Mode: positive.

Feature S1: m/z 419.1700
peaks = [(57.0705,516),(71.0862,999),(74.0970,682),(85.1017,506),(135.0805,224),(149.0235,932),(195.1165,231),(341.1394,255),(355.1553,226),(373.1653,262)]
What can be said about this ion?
The ion is C22H27O8+. Estimated probability 0.98. Elutes at 304 s.
Peaks:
57.0705 C4H9+
71.0862 C5H11+
85.1017 C6H13+
135.0805 C9H11O+
149.0235 C8H5O3+
195.1165 C15H15+
341.1394 C20H21O5+ loss of C2H6O3
355.1553 C21H23O5+ loss of CH2O2 + H2O
373.1653 C21H25O6+ loss of CH2O2

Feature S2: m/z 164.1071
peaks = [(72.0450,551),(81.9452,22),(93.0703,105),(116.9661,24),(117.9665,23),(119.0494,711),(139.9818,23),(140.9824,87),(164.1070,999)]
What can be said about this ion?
C10H14NO+; most likely C10H13NO as [M+H]+. No structure assigned. Estimated probability 0.97. Elutes at 305 s.
Possible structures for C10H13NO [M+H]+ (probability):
N,N,4-trimethylbenzamide, Cc1ccc(C(=O)N(C)C)cc1 9%
n,n,3-trimethylbenzamide, Cc1cccc(C(=O)N(C)C)c1 8%
N,N-dimethylcyclohepta-2,4,6-triene-1-carboxamide, CN(C)C(=O)C1C=CC=CC=C1 4%
not listed 79%
Peaks:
72.0450 C3H6NO+ loss of C7H8
93.0703 C7H9+ loss of C3H5NO
119.0494 C8H7O+ loss of C2H7N
164.1070 C10H14NO+ precursor

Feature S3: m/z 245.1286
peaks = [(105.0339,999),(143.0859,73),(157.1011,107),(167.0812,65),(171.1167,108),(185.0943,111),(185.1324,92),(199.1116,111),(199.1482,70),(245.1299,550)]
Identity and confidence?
C14H17N2O2+; most likely C14H16N2O2 as [M+H]+. No structure assigned. Estimated probability 0.97. Elutes at 308 s.
Peaks:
105.0339 C7H5O+
143.0859 C11H11+
157.1011 C12H13+ loss of C2H4N2O2
167.0812 C8H11N2O2+ loss of C6H6
171.1167 C13H15+ loss of CH2N2O2
245.1299 C14H17N2O2+ precursor

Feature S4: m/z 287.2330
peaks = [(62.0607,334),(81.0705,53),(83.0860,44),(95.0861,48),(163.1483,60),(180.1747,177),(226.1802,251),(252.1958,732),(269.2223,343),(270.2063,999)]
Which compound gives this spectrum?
C15H31N2O3+; most likely C15H30N2O3 as [M+H]+. No structure assigned. Estimated probability 0.91. Elutes at 322 s.
Possible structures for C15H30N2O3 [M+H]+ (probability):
NC(=O)CCCCCCCCCCCC(=O)NCCO (in silico) 13%
not listed 87%
Peaks:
62.0607 C2H8NO+
81.0705 C6H9+
83.0860 C6H11+
95.0861 C7H11+
163.1483 C12H19+
180.1747 C12H22N+
226.1802 C13H24NO2+ loss of C2H7NO
252.1958 C15H26NO2+ loss of H2O + NH3
269.2223 C15H29N2O2+ loss of H2O
270.2063 C15H28NO3+ loss of NH3

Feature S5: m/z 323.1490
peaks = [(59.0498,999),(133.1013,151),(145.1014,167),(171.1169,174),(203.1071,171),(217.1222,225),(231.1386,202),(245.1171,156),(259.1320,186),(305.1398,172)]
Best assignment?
C17H23O6+; most likely C17H22O6 as [M+H]+. No structure assigned. Estimated probability 0.89. Elutes at 342 s.
Peaks:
59.0498 C3H7O+
133.1013 C10H13+
145.1014 C11H13+
171.1169 C13H15+
203.1071 C13H15O2+
217.1222 C14H17O2+
231.1386 C15H19O2+ loss of C2H4O4
245.1171 C15H17O3+ loss of C2H6O3
305.1398 C17H21O5+ loss of H2O

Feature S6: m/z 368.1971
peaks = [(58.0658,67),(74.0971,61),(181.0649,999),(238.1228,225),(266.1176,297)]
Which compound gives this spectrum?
Ion formula probably C21H26N3O3+. Estimated probability 0.80. Elutes at 364 s.
Peaks:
58.0658 C3H8N+
74.0971 C4H12N+
181.0649 C13H9O+
238.1228 C16H16NO+
266.1176 C17H16NO2+

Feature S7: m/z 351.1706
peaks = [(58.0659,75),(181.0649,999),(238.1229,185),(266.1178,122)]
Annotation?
Ion formula probably C21H23N2O3+. Estimated probability 0.80. Elutes at 364 s.
Peaks:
58.0659 C3H8N+
181.0649 C13H9O+
238.1229 C16H16NO+
266.1178 C17H16NO2+ loss of C4H7NO

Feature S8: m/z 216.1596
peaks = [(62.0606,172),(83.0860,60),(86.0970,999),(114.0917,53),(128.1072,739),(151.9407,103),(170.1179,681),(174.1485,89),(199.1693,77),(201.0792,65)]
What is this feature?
C11H21NO3, seen as [M+H]+; assigned to Ethyl 3-(N-butylacetamido)propionate, CCCCN(CCC(=O)OCC)C(C)=O. Estimated probability 0.93. Elutes at 369 s.
Possible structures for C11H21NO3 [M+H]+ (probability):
Ethyl 3-(N-butylacetamido)propionate, CCCCN(CCC(=O)OCC)C(C)=O 93%
not listed 7%
Peaks:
62.0606 C2H8NO+
83.0860 C6H11+
86.0970 C5H12N+
114.0917 C6H12NO+ from *N(CCCC)C(C)=O
128.1072 C7H14NO+ from *CN(CCCC)C(C)=O
170.1179 C9H16NO2+ loss of C2H6O
174.1485 C9H20NO2+ loss of C2H2O

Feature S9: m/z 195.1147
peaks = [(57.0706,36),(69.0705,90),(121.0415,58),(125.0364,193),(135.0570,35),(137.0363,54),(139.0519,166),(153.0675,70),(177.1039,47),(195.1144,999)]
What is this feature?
C8H20O3P+; most likely C8H19O3P as [M+H]+. No structure assigned. Class: Organic phosphonic acids and derivatives. Estimated probability 0.97. Elutes at 373 s.
Possible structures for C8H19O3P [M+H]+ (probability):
Octylphosphonic acid, CCCCCCCCP(=O)(O)O 27%
not listed 73%
Peaks:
57.0706 C4H9+
69.0705 C5H9+
125.0364 C3H10O3P+ loss of C5H10
137.0363 C4H10O3P+ loss of C4H10
139.0519 C4H12O3P+ loss of C4H8
153.0675 C5H14O3P+ loss of C3H6
195.1144 C8H20O3P+ precursor

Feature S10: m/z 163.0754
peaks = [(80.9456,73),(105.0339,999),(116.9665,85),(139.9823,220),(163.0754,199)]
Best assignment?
The ion is C10H11O2+. Possibly formed in the source. Estimated probability 1.00. Elutes at 402 s.
Peaks:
105.0339 C7H5O+ loss of C3H6O
163.0754 C10H11O2+ precursor

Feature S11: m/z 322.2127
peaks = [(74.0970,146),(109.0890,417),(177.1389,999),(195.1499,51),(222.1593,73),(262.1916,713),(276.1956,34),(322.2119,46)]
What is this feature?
Ion formula probably C17H28N3O3+. Estimated probability 0.71. Elutes at 412 s.
Peaks:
74.0970 C4H12N+
177.1389 C11H17N2+
195.1499 C11H19N2O+
262.1916 C15H24N3O+ loss of C2H4O2
322.2119 C17H28N3O3+ precursor

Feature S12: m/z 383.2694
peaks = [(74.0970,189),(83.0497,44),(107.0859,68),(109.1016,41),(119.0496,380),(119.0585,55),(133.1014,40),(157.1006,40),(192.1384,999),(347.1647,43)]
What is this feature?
The ion is C24H35N2O2+. Estimated probability 0.97. Elutes at 421 s.
Peaks:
74.0970 C4H12N+
83.0497 C5H7O+
107.0859 C8H11+
109.1016 C8H13+
119.0496 C8H7O+
133.1014 C10H13+
192.1384 C12H18NO+

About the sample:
Source given for the study: environmental samples
MS platform: Q Exactive HF
Study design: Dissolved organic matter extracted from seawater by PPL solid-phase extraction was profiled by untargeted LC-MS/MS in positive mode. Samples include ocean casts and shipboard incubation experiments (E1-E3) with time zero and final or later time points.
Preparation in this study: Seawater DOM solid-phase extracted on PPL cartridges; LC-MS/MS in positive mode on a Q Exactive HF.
Method: LC-MS/MS positive mode, Q Exactive HF
Material: seawater dissolved organic matter
Extract: PPL solid-phase extraction
Setting: ocean cast 12
Dataset: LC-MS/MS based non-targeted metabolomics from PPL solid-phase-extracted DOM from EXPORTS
